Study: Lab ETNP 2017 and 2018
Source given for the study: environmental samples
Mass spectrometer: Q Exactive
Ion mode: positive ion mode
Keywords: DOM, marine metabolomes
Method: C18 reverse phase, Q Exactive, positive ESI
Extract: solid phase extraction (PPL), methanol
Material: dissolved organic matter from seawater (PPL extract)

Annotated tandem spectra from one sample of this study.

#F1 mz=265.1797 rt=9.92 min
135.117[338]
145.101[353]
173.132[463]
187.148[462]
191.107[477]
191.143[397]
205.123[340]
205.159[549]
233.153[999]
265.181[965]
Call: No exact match. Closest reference: a known compound, COC(=O)C1=CC(O)C23OOC1CC2(C)CCC3C(C)C ([M+H-2H2O]+ 261.1485), shifted by +4.0313 (+H4). That gives C16H25O3+. The formula is firmer than the structure.
Assigned peaks: 135.117: C10H15+ | 173.132: C13H17+ (C3H8O3 lost) | 187.148: C14H19+ (C2H6O3 lost) | 191.107: C12H15O2+ (C4H10O lost) | 191.143: C13H19O+ (C3H6O2 lost) | 205.159: C14H21O+ (C2H4O2 lost) | 233.153: C15H21O2+ (CH4O lost) | 265.181: C16H25O3+ precursor

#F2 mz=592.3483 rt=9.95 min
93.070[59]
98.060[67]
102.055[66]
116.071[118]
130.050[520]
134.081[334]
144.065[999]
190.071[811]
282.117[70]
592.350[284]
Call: Level 4: C32H50NO9+.
Assigned peaks: 93.070: C7H9+ | 98.060: C5H8NO+ | 102.055: C4H8NO2+ | 116.071: C5H10NO2+ | 130.050: C5H8NO3+ | 134.081: C5H12NO3+ | 144.065: C6H10NO3+ | 190.071: C7H12NO5+ | 282.117: C10H20NO8+ | 592.350: C32H50NO9+ precursor

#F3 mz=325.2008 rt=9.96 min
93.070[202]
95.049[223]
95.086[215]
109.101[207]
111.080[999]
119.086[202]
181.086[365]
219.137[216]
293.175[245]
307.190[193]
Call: Ion formula C18H29O5+; adduct and structure open. (p = 0.99).
Assigned peaks: 93.070: C7H9+ | 95.049: C6H7O+ | 95.086: C7H11+ | 109.101: C8H13+ | 111.080: C7H11O+ | 119.086: C9H11+ | 181.086: C10H13O3+ | 219.137: C14H19O2+ | 293.175: C17H25O4+ (CH4O lost) | 307.190: C18H27O4+ (H2O lost)

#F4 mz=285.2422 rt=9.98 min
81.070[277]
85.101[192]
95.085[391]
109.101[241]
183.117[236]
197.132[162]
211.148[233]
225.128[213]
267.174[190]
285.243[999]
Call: Ion formula C17H33O3+; adduct and structure open. (p = 1.00).
Assigned peaks: 81.070: C6H9+ | 85.101: C6H13+ | 95.085: C7H11+ | 109.101: C8H13+ | 285.243: C17H33O3+ precursor

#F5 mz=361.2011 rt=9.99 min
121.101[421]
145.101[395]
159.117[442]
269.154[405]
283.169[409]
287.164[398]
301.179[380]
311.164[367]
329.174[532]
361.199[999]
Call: Ion formula C21H29O5+; adduct and structure open. (p = 1.00).
Assigned peaks: 159.117: C12H15+ | 269.154: C18H21O2+ (C3H8O3 lost) | 283.169: C19H23O2+ (C2H6O3 lost) | 287.164: C18H23O3+ (C3H6O2 lost) | 301.179: C19H25O3+ (C2H4O2 lost) | 311.164: C20H23O3+ (CH6O2 lost) | 329.174: C20H25O4+ (CH4O lost) | 361.199: C21H29O5+ precursor
